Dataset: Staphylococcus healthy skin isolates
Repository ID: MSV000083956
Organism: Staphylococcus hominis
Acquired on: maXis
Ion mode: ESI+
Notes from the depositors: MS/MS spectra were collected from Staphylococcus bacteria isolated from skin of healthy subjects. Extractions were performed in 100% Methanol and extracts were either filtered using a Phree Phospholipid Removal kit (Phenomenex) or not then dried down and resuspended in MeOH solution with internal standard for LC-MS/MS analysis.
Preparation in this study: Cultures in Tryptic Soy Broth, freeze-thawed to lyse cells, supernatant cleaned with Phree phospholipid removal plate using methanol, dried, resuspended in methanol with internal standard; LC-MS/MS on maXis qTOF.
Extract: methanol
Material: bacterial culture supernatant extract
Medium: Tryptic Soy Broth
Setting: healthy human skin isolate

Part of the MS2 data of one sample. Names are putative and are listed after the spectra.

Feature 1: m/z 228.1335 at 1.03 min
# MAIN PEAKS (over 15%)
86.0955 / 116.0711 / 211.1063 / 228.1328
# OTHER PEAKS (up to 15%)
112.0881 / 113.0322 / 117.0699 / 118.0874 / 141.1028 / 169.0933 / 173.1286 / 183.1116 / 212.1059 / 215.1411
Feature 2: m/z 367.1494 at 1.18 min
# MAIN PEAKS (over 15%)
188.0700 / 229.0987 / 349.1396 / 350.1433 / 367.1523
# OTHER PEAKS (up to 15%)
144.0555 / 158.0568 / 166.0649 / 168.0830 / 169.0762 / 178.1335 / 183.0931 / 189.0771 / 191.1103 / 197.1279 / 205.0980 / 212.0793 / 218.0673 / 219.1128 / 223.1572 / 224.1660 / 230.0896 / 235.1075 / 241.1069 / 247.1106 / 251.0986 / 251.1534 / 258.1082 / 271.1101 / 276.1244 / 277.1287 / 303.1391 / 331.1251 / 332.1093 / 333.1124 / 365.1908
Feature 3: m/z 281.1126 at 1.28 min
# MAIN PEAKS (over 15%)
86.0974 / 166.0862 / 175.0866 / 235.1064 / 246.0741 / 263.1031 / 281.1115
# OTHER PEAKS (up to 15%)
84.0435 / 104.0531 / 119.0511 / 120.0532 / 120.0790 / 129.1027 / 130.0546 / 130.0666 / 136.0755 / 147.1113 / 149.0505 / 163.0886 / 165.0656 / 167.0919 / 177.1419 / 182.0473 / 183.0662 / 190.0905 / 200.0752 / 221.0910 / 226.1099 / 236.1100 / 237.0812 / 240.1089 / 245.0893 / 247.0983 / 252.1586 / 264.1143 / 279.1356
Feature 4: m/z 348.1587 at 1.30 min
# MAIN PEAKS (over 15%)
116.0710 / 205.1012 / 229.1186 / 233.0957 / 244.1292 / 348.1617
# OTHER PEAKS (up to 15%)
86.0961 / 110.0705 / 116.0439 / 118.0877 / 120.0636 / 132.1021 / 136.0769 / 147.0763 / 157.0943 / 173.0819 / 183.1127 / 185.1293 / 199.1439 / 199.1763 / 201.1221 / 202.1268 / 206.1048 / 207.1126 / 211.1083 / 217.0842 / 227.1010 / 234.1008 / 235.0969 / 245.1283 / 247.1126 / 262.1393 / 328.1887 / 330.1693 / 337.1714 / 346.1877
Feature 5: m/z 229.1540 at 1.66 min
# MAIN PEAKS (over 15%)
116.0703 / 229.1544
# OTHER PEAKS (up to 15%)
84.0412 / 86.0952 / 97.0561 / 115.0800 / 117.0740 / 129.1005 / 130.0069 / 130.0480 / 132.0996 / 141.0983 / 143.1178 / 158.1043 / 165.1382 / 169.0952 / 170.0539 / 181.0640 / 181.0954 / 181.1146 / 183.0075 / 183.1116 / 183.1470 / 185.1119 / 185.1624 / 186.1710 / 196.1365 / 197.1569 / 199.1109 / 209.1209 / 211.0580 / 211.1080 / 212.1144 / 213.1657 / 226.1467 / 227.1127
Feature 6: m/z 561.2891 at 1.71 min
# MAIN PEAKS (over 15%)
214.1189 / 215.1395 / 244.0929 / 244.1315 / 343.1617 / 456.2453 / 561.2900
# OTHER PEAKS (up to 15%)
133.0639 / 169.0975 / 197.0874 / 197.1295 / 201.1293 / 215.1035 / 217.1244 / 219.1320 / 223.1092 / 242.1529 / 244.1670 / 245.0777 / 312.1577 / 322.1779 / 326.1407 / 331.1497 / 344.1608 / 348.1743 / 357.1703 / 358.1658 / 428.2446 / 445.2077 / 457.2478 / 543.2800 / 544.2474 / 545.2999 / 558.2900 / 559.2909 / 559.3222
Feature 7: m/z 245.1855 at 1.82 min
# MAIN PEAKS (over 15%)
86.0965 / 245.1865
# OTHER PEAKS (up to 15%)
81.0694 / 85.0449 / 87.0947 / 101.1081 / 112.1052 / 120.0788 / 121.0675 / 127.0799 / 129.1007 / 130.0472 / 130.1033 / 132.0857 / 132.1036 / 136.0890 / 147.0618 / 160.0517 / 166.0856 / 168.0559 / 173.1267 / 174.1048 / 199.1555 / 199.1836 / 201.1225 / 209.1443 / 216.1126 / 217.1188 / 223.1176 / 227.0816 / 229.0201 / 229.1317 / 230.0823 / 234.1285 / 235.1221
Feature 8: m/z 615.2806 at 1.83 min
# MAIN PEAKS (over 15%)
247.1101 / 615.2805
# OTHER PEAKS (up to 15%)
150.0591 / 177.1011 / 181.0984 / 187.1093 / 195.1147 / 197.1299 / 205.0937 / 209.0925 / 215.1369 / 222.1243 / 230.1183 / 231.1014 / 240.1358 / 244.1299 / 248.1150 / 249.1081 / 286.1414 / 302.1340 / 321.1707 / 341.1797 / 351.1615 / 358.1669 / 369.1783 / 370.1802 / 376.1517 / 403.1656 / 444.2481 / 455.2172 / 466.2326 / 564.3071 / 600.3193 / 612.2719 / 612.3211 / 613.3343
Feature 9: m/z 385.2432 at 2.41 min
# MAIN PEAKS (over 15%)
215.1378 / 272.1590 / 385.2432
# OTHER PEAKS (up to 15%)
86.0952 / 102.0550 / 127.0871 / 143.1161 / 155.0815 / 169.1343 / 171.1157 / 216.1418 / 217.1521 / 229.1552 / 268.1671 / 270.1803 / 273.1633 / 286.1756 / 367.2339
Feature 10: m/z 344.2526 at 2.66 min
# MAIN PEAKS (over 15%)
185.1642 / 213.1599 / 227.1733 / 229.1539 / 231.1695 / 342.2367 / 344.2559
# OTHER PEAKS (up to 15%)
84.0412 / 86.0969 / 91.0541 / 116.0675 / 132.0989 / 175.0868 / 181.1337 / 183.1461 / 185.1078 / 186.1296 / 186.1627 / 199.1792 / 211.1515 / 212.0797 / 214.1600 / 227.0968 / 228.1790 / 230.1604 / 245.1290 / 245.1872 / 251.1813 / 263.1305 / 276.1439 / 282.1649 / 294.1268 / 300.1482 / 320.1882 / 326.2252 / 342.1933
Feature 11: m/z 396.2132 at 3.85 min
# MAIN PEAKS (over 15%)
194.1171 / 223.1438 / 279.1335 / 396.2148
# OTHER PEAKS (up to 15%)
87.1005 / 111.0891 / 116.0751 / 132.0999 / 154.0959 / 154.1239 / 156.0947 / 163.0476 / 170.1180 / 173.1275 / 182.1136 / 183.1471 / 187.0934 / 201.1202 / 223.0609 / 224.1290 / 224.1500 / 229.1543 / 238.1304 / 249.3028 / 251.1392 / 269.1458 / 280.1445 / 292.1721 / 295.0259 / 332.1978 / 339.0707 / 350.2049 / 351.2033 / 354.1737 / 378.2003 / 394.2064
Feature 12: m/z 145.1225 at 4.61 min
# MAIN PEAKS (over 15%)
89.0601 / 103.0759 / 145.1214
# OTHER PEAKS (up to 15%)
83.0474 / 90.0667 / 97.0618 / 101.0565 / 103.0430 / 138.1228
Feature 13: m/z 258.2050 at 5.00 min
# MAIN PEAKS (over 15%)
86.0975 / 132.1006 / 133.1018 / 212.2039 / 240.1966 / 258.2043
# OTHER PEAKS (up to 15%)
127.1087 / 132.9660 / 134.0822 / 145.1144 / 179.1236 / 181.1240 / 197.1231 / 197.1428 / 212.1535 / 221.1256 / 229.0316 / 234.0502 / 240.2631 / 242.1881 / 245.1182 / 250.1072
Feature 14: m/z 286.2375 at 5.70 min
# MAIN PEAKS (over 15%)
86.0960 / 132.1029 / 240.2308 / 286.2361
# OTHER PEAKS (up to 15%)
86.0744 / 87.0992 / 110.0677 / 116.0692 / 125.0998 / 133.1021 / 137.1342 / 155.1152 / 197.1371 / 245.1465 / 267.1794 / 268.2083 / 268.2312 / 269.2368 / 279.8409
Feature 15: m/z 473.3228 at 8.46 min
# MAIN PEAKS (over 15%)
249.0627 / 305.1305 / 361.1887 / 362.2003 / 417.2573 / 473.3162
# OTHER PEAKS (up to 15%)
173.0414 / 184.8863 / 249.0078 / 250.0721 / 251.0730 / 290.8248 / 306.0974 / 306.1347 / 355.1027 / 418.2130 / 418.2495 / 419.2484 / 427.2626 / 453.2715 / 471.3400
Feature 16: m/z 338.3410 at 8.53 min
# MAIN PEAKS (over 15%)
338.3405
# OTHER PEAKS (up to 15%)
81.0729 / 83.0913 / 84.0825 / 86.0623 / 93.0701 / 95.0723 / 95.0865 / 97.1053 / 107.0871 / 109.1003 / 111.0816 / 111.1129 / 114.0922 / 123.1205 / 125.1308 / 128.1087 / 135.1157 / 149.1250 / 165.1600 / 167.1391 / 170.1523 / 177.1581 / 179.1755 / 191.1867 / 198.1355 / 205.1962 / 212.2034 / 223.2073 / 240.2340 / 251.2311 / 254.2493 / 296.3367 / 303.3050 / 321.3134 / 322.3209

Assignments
1 (228.1335): Composition C10H18N3O3+; not identified further. Likely class: Carboxylic acids and derivatives.
Peak formulas, by exact mass: 228.1328: precursor; 211.1063: C10H15N2O3+ (NH3 lost); 183.1116: C9H15N2O2+ (CH3NO lost); 141.1028: C7H13N2O+ (C3H5NO2 lost); 118.0874: C5H12NO2+; 116.0711: C5H10NO2+; 86.0955: C5H12N+
Candidates for C10H17N3O3 [M+H]+, with the chance of each: 0.17 CC(C)CC1NC(=O)C(CC(N)=O)NC1=O; 0.15 Cordycedipeptide A, CCC(C)C1NC(=O)C(CC(N)=O)NC1=O; 0.68 other
2 (367.1494): C17H23N2O7+; most likely C17H22N2O7 as [M+H]+. No structure assigned.
Peak formulas, by exact mass: 367.1523: precursor; 349.1396: C17H21N2O6+ (H2O lost); 332.1093: C17H18NO6+ (H2O + NH3 lost); 331.1251: C17H19N2O5+ (2 H2O lost); 276.1244: C15H18NO4+ (C2H5NO3 lost); 271.1101: C15H15N2O3+ (C2H8O4 lost); 241.1069: C12H17O5+; 235.1075: C12H15N2O3+; 229.0987: C13H13N2O2+; 219.1128: C12H15N2O2+; 218.0673: C8H12NO6+; 205.0980: C11H13N2O2+; 197.1279: C10H17N2O2+; 189.0771: C8H13O5+; 188.0700: C11H10NO2+; 183.0931: C12H11N2+; 169.0762: C11H9N2+; 166.0649: C12H8N+
3 (281.1126): [M+H]+ of C13H16N2O5: Asp-Phe, NC(CC(=O)O)C(=O)NC(Cc1ccccc1)C(=O)O, or an isomer much like it.
Peak formulas, by exact mass: 281.1115: precursor; 263.1031: C13H15N2O4+ (H2O lost); 246.0741: C13H12NO4+ (H2O + NH3 lost); 245.0893: C13H13N2O3+ (2 H2O lost); 235.1064: C12H15N2O3+ (CH2O2 lost); 221.0910: C11H13N2O3+ (C2H4O2 lost); 183.0662: C9H11O4+ (C4H6N2O lost); 175.0866: C10H11N2O+; 166.0862: C9H12NO2+; 165.0656: C8H9N2O2+; 136.0755: C8H10NO+; 130.0666: C9H8N+; 129.1027: C6H13N2O+; 120.0790: C8H10N+; 86.0974: C5H12N+; 84.0435: C4H6NO+
Candidates for C13H16N2O5 [M+H]+, with the chance of each: 1.00 Asp-Phe, NC(CC(=O)O)C(=O)NC(Cc1ccccc1)C(=O)O; 0.00 other
4 (348.1587): C14H26N3O5S+; most likely C14H25N3O5S as [M+H]+. No structure assigned. Likely class: Carboxylic acids and derivatives.
Peak formulas, by exact mass: 348.1617: precursor; 247.1126: C10H19N2O3S+; 244.1292: C10H18N3O4+; 233.0957: C9H17N2O3S+; 229.1186: C10H17N2O4+; 227.1010: C10H15N2O4+; 207.1126: C11H15N2O2+; 205.1012: C8H17N2O2S+; 202.1268: C10H20NOS+; 201.1221: C9H17N2O3+; 185.1293: C9H17N2O2+; 183.1127: C9H15N2O2+; 147.0763: C5H11N2O3+; 136.0769: C8H10NO+; 120.0636: C4H10NO3+; 118.0877: C5H12NO2+; 116.0710: C5H10NO2+; 110.0705: C5H8N3+; 86.0961: C5H12N+
Candidates for C14H25N3O5S [M+H]+, with the chance of each: 0.43 Thr-Met-Pro, CSCCC(NC(=O)C(N)C(C)O)C(=O)N1CCCC1C(=O)O; 0.57 other
5 (229.1540): C11H21N2O3+; most likely C11H20N2O3 as [M+H]+. No structure assigned. Likely class: Carboxylic acids and derivatives.
Peak formulas, by exact mass: 229.1544: precursor; 185.1624: C10H21N2O+ (CO2 lost); 183.1116: C9H15N2O2+ (C2H6O lost); 181.0954: C9H13N2O2+ (C2H8O lost); 169.0952: C8H13N2O2+ (C3H8O lost); 130.0480: C5H8NO3+ (C6H13N lost); 116.0703: C5H10NO2+; 86.0952: C5H12N+
Candidates for C11H20N2O3 [M+H]+, with the chance of each: 0.30 Leucylproline, CC(C)CC(N)C(=O)N1CCCC1C(=O)O; 0.15 H-Ile-Pro-OH, CCC(C)C(N)C(=O)N1CCCC1C(=O)O; 0.55 other
6 (561.2891): C23H41N6O10+; most likely C23H40N6O10 as [M+H]+. No structure assigned. Likely class: Carboxylic acids and derivatives.
Peak formulas, by exact mass: 561.2900: precursor; 543.2800: C23H39N6O9+ (H2O lost); 456.2453: C20H34N5O7+; 358.1658: C20H24NO5+; 331.1497: C14H23N2O7+; 326.1407: C12H24NO9+; 312.1577: C14H22N3O5+; 244.0929: C9H14N3O5+; 242.1529: C16H20NO+; 217.1244: C14H17O2+; 215.1395: C10H19N2O3+; 214.1189: C9H16N3O3+; 201.1293: C14H17O+; 197.1295: C10H17N2O2+; 197.0874: C4H13N4O5+; 169.0975: C8H13N2O2+; 133.0639: C9H9O+
7 (245.1855): C12H25N2O3+; most likely C12H24N2O3 as [M+H]+. No structure assigned. Likely class: Carboxylic acids and derivatives.
Peak formulas, by exact mass: 245.1865: precursor; 201.1225: C9H17N2O3+ (C3H8 lost); 173.1267: C8H17N2O2+ (C4H8O lost); 132.1036: C6H14NO2+; 129.1007: C6H13N2O+; 120.0788: C8H10N+; 101.1081: C5H13N2+; 86.0965: C5H12N+
Candidates for C12H24N2O3 [M+H]+, with the chance of each: 0.26 Leucylleucine, CC(C)CC(N)C(=O)NC(CC(C)C)C(=O)O; 0.07 H-Leu-Ile-OH, CCC(C)C(NC(=O)C(N)CC(C)C)C(=O)O; 0.03 H-Ile-Leu-OH, CCC(C)C(N)C(=O)NC(CC(C)C)C(=O)O; 0.64 other
8 (615.2806): C26H43N6O9S+; most likely C26H42N6O9S as [M+H]+. No structure assigned. Likely class: Polypeptides.
Peak formulas, by exact mass: 615.2805: precursor; 209.0925: C10H13N2O3+; 205.0937: C6H13N4O4+; 150.0591: C5H12NO2S+
Candidates for C26H42N6O9S [M+H]+, with the chance of each: 0.20 CSCCC(NC(=O)C1CCCN1C(=O)C(CCC(=O)O)NC(=O)C(CCCCN)NC(=O)C1CCC(=O)N1)C(=O)O (in silico); 0.80 other
9 (385.2432): C18H33N4O5+; most likely C18H32N4O5 as [M+H]+. No structure assigned. Likely class: Polypeptides.
Peak formulas, by exact mass: 385.2432: precursor; 286.1756: C13H24N3O4+ (C5H9NO lost); 272.1590: C12H22N3O4+; 270.1803: C13H24N3O3+; 268.1671: C13H22N3O3+; 229.1552: C11H21N2O3+; 215.1378: C10H19N2O3+; 171.1157: C13H15+; 155.0815: C7H11N2O2+; 127.0871: C6H11N2O+
Candidates for C18H32N4O5 [M+H]+, with the chance of each: 0.11 CCC(C)C(N)C(=O)NCC(=O)N1CCCC1C(=O)NC(C(=O)O)C(C)C (in silico); 0.11 CC(C)CC(N)C(=O)NCC(=O)N1CCCC1C(=O)NC(C(=O)O)C(C)C (in silico); 0.78 other
10 (344.2526): C17H34N3O4+; most likely C17H33N3O4 as [M+H]+. No structure assigned.
Peak formulas, by exact mass: 344.2559: precursor; 245.1872: C12H25N2O3+ (C5H9NO lost); 231.1695: C11H23N2O3+; 229.1539: C11H21N2O3+; 227.1733: C12H23N2O2+; 214.1600: C15H20N+; 213.1599: C11H21N2O2+; 199.1792: C11H23N2O+; 185.1642: C10H21N2O+; 181.1337: C10H17N2O+; 175.0868: C10H11N2O+; 86.0969: C5H12N+
11 (396.2132): C19H30N3O6+; most likely C19H29N3O6 as [M+H]+. No structure assigned. Likely class: Carboxylic acids and derivatives.
Peak formulas, by exact mass: 396.2148: precursor; 378.2003: C19H28N3O5+ (H2O lost); 350.2049: C18H28N3O4+ (CH2O2 lost); 279.1335: C14H19N2O4+; 251.1392: C13H19N2O3+; 229.1543: C11H21N2O3+; 223.1438: C12H19N2O2+; 194.1171: C11H16NO2+
12 (145.1225): C8H17O2+; most likely C8H16O2 as [M+H]+. No structure assigned. Likely class: Fatty Acyls.
Peak formulas, by exact mass: 145.1214: precursor; 103.0759: C5H11O2+ (C3H6 lost); 83.0474: C5H7O+ (C3H10O lost)
Candidates for C8H16O2 [M+H]+, with the chance of each: 0.35 octanoate, CCCCCCCC(=O)O; 0.16 Methyl heptanoate, CCCCCCC(=O)OC; 0.05 6-Methylheptanoic acid, CC(C)CCCCC(=O)O; 0.04 2-Methylheptanoic acid, CCCCCC(C)C(=O)O; 0.04 5-Methylheptanoic acid, CCC(C)CCCC(=O)O; 0.36 other
13 (258.2050): C14H28NO3+; most likely C14H27NO3 as [M+H]+. No structure assigned. Likely class: Carboxylic acids and derivatives.
Peak formulas, by exact mass: 258.2043: precursor; 240.1966: C14H26NO2+ (H2O lost); 181.1240: C11H17O2+ (C3H11NO lost); 134.0822: C5H12NO3+; 132.1006: C6H14NO2+; 86.0975: C5H12N+
Candidates for C14H27NO3 [M+H]+, with the chance of each: 0.11 Leu-C8:0, CCCCCCCC(=O)NC(CC(C)C)C(=O)O; 0.09 3-methyl-2-(octanoylamino)pentanoic acid, CCCCCCCC(=O)NC(C(=O)O)C(C)CC (in silico); 0.09 4-methyl-2-(3,4,4-trimethylpentanoylamino)pentanoic acid, CC(C)CC(NC(=O)CC(C)C(C)(C)C)C(=O)O; 0.07 2-[(3-ethyl-4-methylpentanoyl)amino]-4-methylpentanoic acid, CCC(CC(=O)NC(CC(C)C)C(=O)O)C(C)C; 0.64 other
14 (286.2375): C16H32NO3+; most likely C16H31NO3 as [M+H]+. No structure assigned. Likely class: Carboxylic acids and derivatives.
Peak formulas, by exact mass: 286.2361: precursor; 240.2308: C15H30NO+ (CH2O2 lost); 133.1021: C10H13+; 132.1029: C6H14NO2+; 116.0692: C5H10NO2+; 86.0960: C5H12N+
15 (473.3228): C29H46O3P+; most likely C29H45O3P as [M+H]+. No structure assigned. Likely class: Benzene and substituted derivatives.
Peak formulas, by exact mass: 473.3162: precursor; 417.2573: C25H38O3P+ (C4H8 lost); 361.1887: C21H30O3P+; 305.1305: C17H22O3P+
Candidates for C29H45O3P [M+H]+, with the chance of each: 0.25 CC(C)(C)c1ccc(OP(C)(=O)Oc2ccc(C(C)(C)C)cc2C(C)(C)C)c(C(C)(C)C)c1; 0.14 bis(2,4-ditert-butylphenyl) methyl phosphite, COP(Oc1ccc(C(C)(C)C)cc1C(C)(C)C)Oc1ccc(C(C)(C)C)cc1C(C)(C)C; 0.11 Cc1cc(C(C)(C)C)c(OP(O)Oc2ccc(C(C)(C)C)cc2C(C)(C)C)c(C(C)(C)C)c1; 0.50 other
16 (338.3410): Composition C22H44NO+; not identified further.
Peak formulas, by exact mass: 338.3405: precursor; 321.3134: C22H41O+ (NH3 lost); 303.3050: C22H39+ (H2O + NH3 lost); 254.2493: C16H32NO+ (C6H12 lost); 240.2340: C15H30NO+ (C7H14 lost); 223.2073: C15H27O+; 170.1523: C10H20NO+; 135.1157: C10H15+; 125.1308: C9H17+; 114.0922: C6H12NO+; 111.0816: C7H11O+; 109.1003: C8H13+; 107.0871: C8H11+; 95.0865: C7H11+; 93.0701: C7H9+; 84.0825: C5H10N+
